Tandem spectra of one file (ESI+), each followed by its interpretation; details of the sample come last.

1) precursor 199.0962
STRONG (over 15%): 93.0697 [C7H9+] 121.0646 [C8H9O+ (C2H6O3 lost)] 181.0855 [C10H13O3+ (H2O lost)] | WEAK (up to 15%): 91.0541 [C7H7+] 103.0540 138.0672 149.0594 [C9H9O2+ (CH6O2 lost)] 166.0621 [C9H10O3+•] 182.0890
What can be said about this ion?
Likely formula C10H14O4 ([M+H]+, ion C10H15O4+). Observed at 6.1 min.

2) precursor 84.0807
STRONG (over 15%): 55.0543 [C4H7+ (CH3N lost)] 84.0806 [C5H10N+ precursor] | WEAK (up to 15%): 56.9648 67.0165 67.0543 [C5H7+ (NH3 lost)]
What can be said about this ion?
Ion formula C5H10N+; adduct and structure open. Observed at 6.3 min.

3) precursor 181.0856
STRONG (over 15%): 93.0697 [C7H9+ (C3H4O3 lost)] 121.0646 [C8H9O+ (C2H4O2 lost)] 166.0620 [C9H10O3+•] 181.0855 [C10H13O3+ precursor] | WEAK (up to 15%): 91.0541 [C7H7+ (C3H6O3 lost)] 95.9731 103.0538 [C8H7+ (C2H6O3 lost)] 111.9678 138.0674 [C8H10O2+•] 149.0595 [C9H9O2+ (CH4O lost)]
Which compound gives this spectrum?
Ion formula C10H13O3+; adduct and structure open. Observed at 6.1 min.

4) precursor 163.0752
STRONG (over 15%): 57.0702 84.9596 89.0596 105.0334 [C7H5O+ (C3H6O lost)] 121.0646 [C8H9O+ (C2H2O lost)] 145.0647 [C10H9O+ (H2O lost)] 163.0752 [C10H11O2+ precursor] | WEAK (up to 15%): 55.0543 [C4H7+] 117.0695 [C9H9+ (CH2O2 lost)] 146.0682
Which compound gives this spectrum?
Ion formula C10H11O2+; adduct and structure open. Observed at 6.3 min.

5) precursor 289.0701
STRONG (over 15%): 121.0645 [C8H9O+] 123.0437 [C7H7O2+] 135.0438 [C8H7O2+] 139.0388 [C7H7O3+] 163.0385 [C9H7O3+] 179.0332 [C9H7O4+] 241.0498 [C14H9O4+ (CH4O2 lost)] 243.0646 [C14H11O4+ (CH2O2 lost)] 245.0438 [C13H9O5+ (C2H4O lost)] 271.0595 [C15H11O5+ (H2O lost)]
Annotation?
Likely formula C15H12O6 ([M+H]+, ion C15H13O6+). Observed at 5.9 min.

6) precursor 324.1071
STRONG (over 15%): 123.0437 [C7H7O2+] 135.0438 [C8H7O2+] 163.0386 [C9H7O3+] 271.0595 [C15H11O5+ (2 H2O + NH3 lost)] | WEAK (up to 15%): 139.0388 [C7H7O3+] 164.0421 225.0553 241.0503 253.0486 [C15H9O4+ (H9NO3 lost)] 261.0767
What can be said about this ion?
Likely formula C15H14O7 ([M+NH4]+, ion C15H18NO7+). Observed at 5.9 min.
Ranked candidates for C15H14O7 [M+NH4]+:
  14% Leucocyanidin, Oc1cc(O)c2c(c1)OC(c1ccc(O)c(O)c1)C(O)C2O
  11% Melacacidin, Oc1ccc(C2Oc3c(ccc(O)c3O)C(O)C2O)cc1O
  75% something else

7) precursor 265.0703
STRONG (over 15%): 123.0439 [C7H7O2+] 127.0388 [C6H7O3+] 137.0230 [C7H5O3+] 173.0595 [C11H9O2+ (C2H4O4 lost)] 177.0911 [C11H13O2+ (C2O4 lost)] 185.0594 [C12H9O2+ (CH4O4 lost)] 201.0544 [C12H9O3+ (CH2O2 + H2O lost)] 219.0647 [C12H11O4+ (CH2O2 lost)] 229.0494 [C13H9O4+ (2 H2O lost)] 247.0598 [C13H11O5+ (H2O lost)]
Annotation?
Ion formula C13H13O6+; adduct and structure open. Observed at 6.4 min.

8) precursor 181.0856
STRONG (over 15%): 93.0697 [C7H9+ (C3H4O3 lost)] 111.9681 121.0645 [C8H9O+ (C2H4O2 lost)] 181.0855 [C10H13O3+ precursor] | WEAK (up to 15%): 91.0540 [C7H7+ (C3H6O3 lost)] 96.9718 139.9635 149.0598 [C9H9O2+ (CH4O lost)] 151.0749 [C9H11O2+ (CH2O lost)] 166.0623 [C9H10O3+•]
Annotation?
Ion formula C10H13O3+; adduct and structure open. Observed at 6.3 min.

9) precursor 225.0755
STRONG (over 15%): 123.0438 [C7H7O2+] 143.0490 [C10H7O+ (CH6O4 lost)] 147.0438 [C9H7O2+ (C2H6O3 lost)] 161.0594 [C10H9O2+ (CH2O2 + H2O lost)] 179.0699 [C10H11O3+ (CH2O2 lost)] 207.0648 [C11H11O4+ (H2O lost)] | WEAK (up to 15%): 150.0264 165.0543 [C9H9O3+ (C2H4O2 lost)] 177.0543 [C10H9O3+ (CH4O2 lost)] 189.0542 [C11H9O3+ (2 H2O lost)]
What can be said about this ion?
Likely formula C11H12O5 ([M+H]+, ion C11H13O5+). Observed at 6.2 min.
Ranked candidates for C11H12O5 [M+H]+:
  19% 5-(3,4-dihydroxyphenyl)-4-oxopentanoic acid, O=C(O)CCC(=O)Cc1ccc(O)c(O)c1
  81% something else

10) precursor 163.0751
STRONG (over 15%): 84.9597 89.0596 105.0334 [C7H5O+ (C3H6O lost)] 121.0647 [C8H9O+ (C2H2O lost)] 145.0646 [C10H9O+ (H2O lost)] 163.0751 [C10H11O2+ precursor] | WEAK (up to 15%): 55.0543 [C4H7+] 57.0702 117.0697 [C9H9+ (CH2O2 lost)] 146.0681
Which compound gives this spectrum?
Ion formula C10H11O2+; adduct and structure open. Observed at 6.2 min.

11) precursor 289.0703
STRONG (over 15%): 119.0854 121.0646 [C8H9O+] 123.0438 [C7H7O2+] 135.0439 [C8H7O2+] 139.0386 [C7H7O3+] 151.0386 [C8H7O3+] 179.0335 [C9H7O4+] 241.0485 [C14H9O4+ (CH4O2 lost)] 243.0645 [C14H11O4+ (CH2O2 lost)] 271.0602 [C15H11O5+ (H2O lost)]
Annotation?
Likely formula C15H12O6 ([M+H]+, ion C15H13O6+). Observed at 6.3 min.

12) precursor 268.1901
STRONG (over 15%): 98.9840 177.0906 195.1012 [C11H15O3+ (C4H11N lost)] | WEAK (up to 15%): 80.0802 123.0436 [C7H7O2+] 158.9427 161.0957 181.0849 [C10H13O3+ (C5H13N lost)] 183.0648 196.1041
Annotation?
Ion formula C15H26NO3+; adduct and structure open. Observed at 6.2 min.

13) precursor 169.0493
STRONG (over 15%): 93.0697 107.0854 109.0283 [C6H5O2+ (C2H4O2 lost)] 133.1011 141.0544 [C7H9O3+ (CO lost)] 169.0493 [C8H9O4+ precursor] | WEAK (up to 15%): 81.0335 [C5H5O+ (C3H4O3 lost)] 123.1165 126.0309 [C6H6O3+•] 128.9505
Annotation?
Likely formula C8H8O4 ([M+H]+, ion C8H9O4+). Observed at 6.4 min.
Ranked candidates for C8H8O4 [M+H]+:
  16% 2,6-Dimethoxyquinone, COC1=CC(=O)C=C(OC)C1=O
  10% 2,5-Dimethoxy-1,4-benzoquinone, COC1=CC(=O)C(OC)=CC1=O
  4% 4,5-dimethoxycyclohexa-3,5-diene-1,2-dione, COC1=CC(=O)C(=O)C=C1OC
  4% 3,5-dimethoxycyclohexa-3,5-diene-1,2-dione, COC1=CC(=O)C(=O)C(OC)=C1
  66% something else

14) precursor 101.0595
STRONG (over 15%): 55.0545 [C4H7+ (CH2O2 lost)] 56.9650 59.0493 [C3H7O+ (C2H2O lost)] 61.0075 70.0125 74.0963 83.0490 [C5H7O+ (H2O lost)] 83.0853 101.0595 [C5H9O2+ precursor] | WEAK (up to 15%): 74.0598
What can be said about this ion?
Ion formula C5H9O2+; adduct and structure open. May be an in-source fragment. Observed at 6.2 min.

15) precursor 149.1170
STRONG (over 15%): 59.0493 [C3H7O+ (C4H10O2 lost)] 73.0647 [C4H9O+ (C3H8O2 lost)] 121.0282 132.0034 | WEAK (up to 15%): 89.9396 104.0085 105.0332 122.0190 130.9664 131.9294
What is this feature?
Likely formula C7H16O3 ([M+H]+, ion C7H17O3+). Observed at 6.2 min.

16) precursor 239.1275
STRONG (over 15%): 59.0493 [C3H7O+] 105.0332 [C7H5O+] 123.0438 [C7H7O2+] 163.0751 [C10H11O2+ (C3H8O2 lost)] | WEAK (up to 15%): 81.0696 [C6H9+] 89.0596 [C4H9O2+] 91.0539 [C7H7+] 103.0748 [C5H11O2+] 205.0496 221.0831
Identity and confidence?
Likely formula C13H18O4 ([M+H]+, ion C13H19O4+). Observed at 6.1 min.
Ranked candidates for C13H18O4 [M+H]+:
  14% 2-[2-(2-methoxyethoxy)ethoxy]-1-phenylethanone, COCCOCCOCC(=O)c1ccccc1
  9% 1-(2-hydroxypropoxy)propan-2-yl benzoate, CC(O)COCC(C)OC(=O)c1ccccc1
  77% something else

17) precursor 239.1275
STRONG (over 15%): 59.0492 [C3H7O+] 91.0540 [C7H7+] 105.0332 [C7H5O+] 163.0749 [C10H11O2+ (C3H8O2 lost)] | WEAK (up to 15%): 84.8753 119.0854 [C9H11+] 123.0445 [C7H7O2+] 164.0784 205.0553 221.0832
Best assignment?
Likely formula C13H18O4 ([M+H]+, ion C13H19O4+). Observed at 6.4 min.
Ranked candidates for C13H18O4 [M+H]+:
  14% 2-[2-(2-methoxyethoxy)ethoxy]-1-phenylethanone, COCCOCCOCC(=O)c1ccccc1
  9% 1-(2-hydroxypropoxy)propan-2-yl benzoate, CC(O)COCC(C)OC(=O)c1ccccc1
  77% something else

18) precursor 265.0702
STRONG (over 15%): 113.0229 [C5H5O3+] 123.0439 [C7H7O2+] 127.0387 [C6H7O3+] 135.0441 [C8H7O2+] 155.0338 [C7H7O4+] 177.0910 [C11H13O2+ (C2O4 lost)] | WEAK (up to 15%): 147.0437 [C9H7O2+] 161.0598 [C10H9O2+] 201.0540 [C12H9O3+ (CH2O2 + H2O lost)] 265.0682 [C13H13O6+ precursor]
Annotation?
Ion formula C13H13O6+; adduct and structure open. Observed at 6.0 min.

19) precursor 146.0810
STRONG (over 15%): 82.0651 [C5H8N+ (CH2O2 + H2O lost)] 100.0755 [C5H10NO+ (CH2O2 lost)] 105.9536 124.0145 128.9503 146.0808 [C6H12NO3+ precursor] | WEAK (up to 15%): 96.9606 104.0081 117.0694 122.0188
What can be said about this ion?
Likely formula C6H11NO3 ([M+H]+, ion C6H12NO3+). Observed at 6.3 min.

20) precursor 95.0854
STRONG (over 15%): 67.0543 [C5H7+ (C2H4 lost)] 95.0853 [C7H11+ precursor] | WEAK (up to 15%): 55.0543 [C4H7+ (C3H4 lost)] 65.0387 [C5H5+ (C2H6 lost)] 68.0495 77.0052 77.0385 82.0143 93.0698
Which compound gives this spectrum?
Ion formula C7H11+; adduct and structure open. May be an in-source fragment. Observed at 6.4 min.

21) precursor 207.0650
STRONG (over 15%): 123.0439 [C7H7O2+ (C4H4O2 lost)] 161.0596 [C10H9O2+ (CH2O2 lost)] 207.0650 [C11H11O4+ precursor] | WEAK (up to 15%): 143.0491 [C10H7O+ (CH2O2 + H2O lost)] 147.0439 [C9H7O2+ (C2H4O2 lost)] 151.0751 [C9H11O2+ (C2O2 lost)] 165.0546 [C9H9O3+ (C2H2O lost)] 177.0546 [C10H9O3+ (CH2O lost)] 179.0701 [C10H11O3+ (CO lost)] 189.0544 [C11H9O3+ (H2O lost)]
What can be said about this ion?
Ion formula C11H11O4+; adduct and structure open. Observed at 6.2 min.

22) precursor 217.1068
STRONG (over 15%): 83.0490 [C5H7O+] 111.0439 [C6H7O2+] 155.0700 [C8H11O3+ (C2H6O2 lost)] 173.0807 [C8H13O4+ (C2H4O lost)] 217.1064 [C10H17O5+ precursor] | WEAK (up to 15%): 69.0698 [C5H9+] 101.0596 [C5H9O2+] 158.9735 176.9843 199.0955 [C10H15O4+ (H2O lost)]
Which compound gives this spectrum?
Ion formula C10H17O5+; adduct and structure open. Observed at 6.3 min.

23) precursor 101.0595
STRONG (over 15%): 55.0545 [C4H7+ (CH2O2 lost)] 56.9650 59.0493 [C3H7O+ (C2H2O lost)] 61.0075 70.0124 74.0963 83.0490 [C5H7O+ (H2O lost)] 83.0853 101.0594 [C5H9O2+ precursor] | WEAK (up to 15%): 79.0177
What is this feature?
Ion formula C5H9O2+; adduct and structure open. May be an in-source fragment. Observed at 5.9 min.

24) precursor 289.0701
STRONG (over 15%): 121.0645 [C8H9O+] 123.0439 [C7H7O2+] 135.0436 [C8H7O2+] 139.0386 [C7H7O3+] 151.0386 [C8H7O3+] 163.0386 [C9H7O3+] 179.0335 [C9H7O4+] 241.0489 [C14H9O4+ (CH4O2 lost)] 243.0646 [C14H11O4+ (CH2O2 lost)] 271.0595 [C15H11O5+ (H2O lost)]
Best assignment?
Likely formula C15H12O6 ([M+H]+, ion C15H13O6+). Observed at 6.1 min.

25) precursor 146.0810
STRONG (over 15%): 100.0756 [C5H10NO+ (CH2O2 lost)] 128.9507 146.0809 [C6H12NO3+ precursor] | WEAK (up to 15%): 82.0652 [C5H8N+ (CH2O2 + H2O lost)] 96.9608 103.9554 104.0086 105.9538 117.0696 124.0146
Annotation?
Likely formula C6H11NO3 ([M+H]+, ion C6H12NO3+). Observed at 6.0 min.

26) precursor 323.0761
STRONG (over 15%): 123.0440 [C7H7O2+] 139.0388 [C7H7O3+] 217.0495 [C12H9O4+] 245.0447 [C13H9O5+ (C2H6O3 lost)] | WEAK (up to 15%): 149.0233 [C8H5O3+] 163.0394 [C9H7O3+] 189.0544 [C11H9O3+] 259.0608 [C14H11O5+ (CH2O2 + H2O lost)] 287.0569 287.3298
Which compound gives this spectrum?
Likely formula C15H14O8 ([M+H]+, ion C15H15O8+). Observed at 6.4 min.
Ranked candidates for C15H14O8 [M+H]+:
  5% O=C(O)CC1OC(=O)C=C1C1Oc2cc(O)cc(O)c2CC1O
  4% O=C1C=C(C2Oc3cc(O)cc(O)c3CC2O)CC(C(=O)O)O1
  3% 2-(3,4-dihydroxyphenyl)-4H-chromene-2,3,3,5,7-pentol, Oc1cc(O)c2c(c1)OC(O)(c1ccc(O)c(O)c1)C(O)(O)C2
  88% something else

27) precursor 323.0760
STRONG (over 15%): 123.0437 [C7H7O2+] 139.0389 [C7H7O3+] 179.0337 [C9H7O4+] 196.9744 217.0497 [C12H9O4+] | WEAK (up to 15%): 135.0435 [C8H7O2+] 137.0237 [C7H5O3+] 149.0238 [C8H5O3+] 163.0383 [C9H7O3+] 261.0759 [C14H13O5+ (CH2O3 lost)]
What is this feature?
Likely formula C15H14O8 ([M+H]+, ion C15H15O8+). Observed at 6.2 min.
Ranked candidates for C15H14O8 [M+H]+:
  7% O=C1C2C(=CC(O)=CC2O)OC(c2ccc(O)c(O)c2)C1(O)O
  3% Leucodelphinidin, Oc1cc(O)c2c(c1)OC(c1cc(O)c(O)c(O)c1)C(O)C2O
  90% something else

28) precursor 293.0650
STRONG (over 15%): 115.0388 [C5H7O3+] 123.0440 [C7H7O2+] 139.0390 [C7H7O3+] 157.0495 [C7H9O4+] | WEAK (up to 15%): 101.0593 129.0182 [C5H5O4+] 140.0420 229.0499 [C13H9O4+ (CH2O2 + H2O lost)] 231.0647 [C13H11O4+ (CH2O3 lost)] 275.0556 [C14H11O6+ (H2O lost)]
What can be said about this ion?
Tentative composition C14H13O7+. Observed at 6.4 min.

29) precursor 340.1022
STRONG (over 15%): 123.0439 [C7H7O2+] 139.0387 [C7H7O3+] 217.0492 [C12H9O4+] 241.0489 [C14H9O4+ (CH9NO4 lost)] 243.0649 [C14H11O4+ (CH7NO4 lost)] 245.0437 [C13H9O5+ (C2H9NO3 lost)] 259.0597 [C14H11O5+ (CH7NO3 lost)] 277.0706 [C14H13O6+ (CH5NO2 lost)] 287.0542 [C15H11O6+ (2 H2O + NH3 lost)] | WEAK (up to 15%): 261.0769
Best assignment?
Likely formula C15H14O8 ([M+NH4]+, ion C15H18NO8+). Class: Benzopyrans. Observed at 6.4 min.
Ranked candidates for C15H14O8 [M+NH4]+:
  29% O=C(O)CC1OC(=O)C=C1C1Oc2cc(O)cc(O)c2CC1O
  5% O=C(O)CC12OC(=O)CC1OC1Cc3c(O)cc(O)cc3OC12
  4% O=C1C=C(C2Oc3cc(O)cc(O)c3CC2O)CC(C(=O)O)O1
  62% something else

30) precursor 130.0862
STRONG (over 15%): 73.0647 [C4H9O+ (C2H3NO lost)] 75.0260 84.0807 [C5H10N+ (CH2O2 lost)] 88.0756 [C4H10NO+ (C2H2O lost)] 113.9635 130.0861 [C6H12NO2+ precursor] | WEAK (up to 15%): 55.0545 [C4H7+ (C2H5NO2 lost)] 84.0443 [C4H6NO+ (C2H6O lost)] 88.1119 89.0594 [C4H9O2+ (C2H3N lost)]
Best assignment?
Likely formula C6H11NO2 ([M+H]+, ion C6H12NO2+). Observed at 6.3 min.

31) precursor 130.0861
STRONG (over 15%): 73.0647 [C4H9O+ (C2H3NO lost)] 75.0260 84.0806 [C5H10N+ (CH2O2 lost)] 88.0756 [C4H10NO+ (C2H2O lost)] 113.9635 130.0859 [C6H12NO2+ precursor] | WEAK (up to 15%): 55.0545 [C4H7+ (C2H5NO2 lost)] 69.0698 [C5H9+ (CH3NO2 lost)] 84.0442 [C4H6NO+ (C2H6O lost)] 89.0595 [C4H9O2+ (C2H3N lost)]
What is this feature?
Likely formula C6H11NO2 ([M+H]+, ion C6H12NO2+). Observed at 6.1 min.

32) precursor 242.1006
STRONG (over 15%): 161.0596 [C10H9O2+ (CH7NO3 lost)] 179.0698 [C10H11O3+ (CH5NO2 lost)] 181.0854 [C10H13O3+ (CH3NO2 lost)] 207.0648 [C11H11O4+ (H2O + NH3 lost)] | WEAK (up to 15%): 123.0439 [C7H7O2+] 143.0493 [C10H7O+ (CH9NO4 lost)] 147.0439 [C9H7O2+ (C2H9NO3 lost)] 182.0887 189.0541 [C11H9O3+ (2 H2O + NH3 lost)] 208.0680
Best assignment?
Likely formula C11H12O5 ([M+NH4]+, ion C11H16NO5+). Observed at 6.0 min.
Ranked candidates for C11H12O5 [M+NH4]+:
  6% 5-(3,4-dihydroxyphenyl)-4-oxopentanoic acid, O=C(O)CCC(=O)Cc1ccc(O)c(O)c1
  4% O=C1CCC(Cc2cc(O)c(O)c(O)c2)O1
  90% something else

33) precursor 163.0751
STRONG (over 15%): 84.9595 89.0596 105.0334 [C7H5O+ (C3H6O lost)] 121.0648 [C8H9O+ (C2H2O lost)] 135.0439 [C8H7O2+ (C2H4 lost)] 145.0645 [C10H9O+ (H2O lost)] 163.0751 [C10H11O2+ precursor] | WEAK (up to 15%): 57.0701 117.0696 [C9H9+ (CH2O2 lost)] 146.0678
Annotation?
Ion formula C10H11O2+; adduct and structure open. Observed at 6.0 min.

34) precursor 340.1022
STRONG (over 15%): 123.0438 [C7H7O2+] 181.0862 [C10H13O3+] 215.0704 [C13H11O3+] 217.0489 [C12H9O4+] 231.0644 [C13H11O4+] 241.0489 [C14H9O4+ (CH9NO4 lost)] 245.0440 [C13H9O5+ (C2H9NO3 lost)] 259.0592 [C14H11O5+ (CH7NO3 lost)] 261.0757 [C14H13O5+ (CH5NO3 lost)] 287.0545 [C15H11O6+ (2 H2O + NH3 lost)]
Identity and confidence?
Likely formula C15H14O8 ([M+NH4]+, ion C15H18NO8+). Observed at 6.2 min.

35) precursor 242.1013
STRONG (over 15%): 161.0594 [C10H9O2+ (CH7NO3 lost)] 179.0700 [C10H11O3+ (CH5NO2 lost)] 181.0856 [C10H13O3+ (CH3NO2 lost)] 207.0648 [C11H11O4+ (H2O + NH3 lost)] | WEAK (up to 15%): 123.0439 [C7H7O2+] 143.0491 [C10H7O+ (CH9NO4 lost)] 165.0545 [C9H9O3+ (C2H7NO2 lost)] 177.0549 [C10H9O3+ (CH7NO2 lost)] 182.0893 208.0683
Which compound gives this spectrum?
Likely formula C11H12O5 ([M+NH4]+, ion C11H16NO5+). Observed at 6.3 min.
Ranked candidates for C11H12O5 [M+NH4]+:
  6% 5-(3,4-dihydroxyphenyl)-4-oxopentanoic acid, O=C(O)CCC(=O)Cc1ccc(O)c(O)c1
  4% O=C1CCC(Cc2cc(O)c(O)c(O)c2)O1
  90% something else

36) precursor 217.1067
STRONG (over 15%): 69.0699 [C5H9+] 83.0490 [C5H7O+] 111.0439 [C6H7O2+] 155.0701 [C8H11O3+ (C2H6O2 lost)] 173.0807 [C8H13O4+ (C2H4O lost)] 181.0857 [C10H13O3+ (2 H2O lost)] 217.1063 [C10H17O5+ precursor] | WEAK (up to 15%): 101.0596 [C5H9O2+] 111.1166 [C8H15+] 158.9740
What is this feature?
Ion formula C10H17O5+; adduct and structure open. Observed at 6.1 min.

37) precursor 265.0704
STRONG (over 15%): 123.0438 [C7H7O2+] 177.0905 [C11H13O2+ (C2O4 lost)] 201.0547 [C12H9O3+ (CH2O2 + H2O lost)] 229.0494 [C13H9O4+ (2 H2O lost)] 247.0600 [C13H11O5+ (H2O lost)] | WEAK (up to 15%): 97.0281 [C5H5O2+] 127.0391 [C6H7O3+] 137.0232 [C7H5O3+] 173.0595 [C11H9O2+ (C2H4O4 lost)] 219.0651 [C12H11O4+ (CH2O2 lost)]
Annotation?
Ion formula C13H13O6+; adduct and structure open. Observed at 6.2 min.

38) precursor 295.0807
STRONG (over 15%): 115.0390 [C5H7O3+] 123.0438 [C7H7O2+] 157.0492 [C7H9O4+] 161.0594 [C10H9O2+] | WEAK (up to 15%): 129.0178 [C5H5O4+] 149.0227 [C8H5O3+] 158.0527 217.0498 [C12H9O4+ (C2H6O3 lost)] 235.0597 [C12H11O5+ (C2H4O2 lost)] 260.1027
Which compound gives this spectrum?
Ion formula C14H15O7+; adduct and structure open. Observed at 6.2 min.

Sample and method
The study covers: Aspergillaceae sp., Meruliaceae sp.
Instrument: Q Exactive Plus
Study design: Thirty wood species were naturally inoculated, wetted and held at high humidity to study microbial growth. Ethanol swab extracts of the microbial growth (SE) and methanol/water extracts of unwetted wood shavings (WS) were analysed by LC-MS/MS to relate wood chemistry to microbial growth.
Extract: 50/50 methanol/water
Material: unwetted wood shavings
Project: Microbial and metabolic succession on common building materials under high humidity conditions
Keywords: metabolomics, built environment, wood
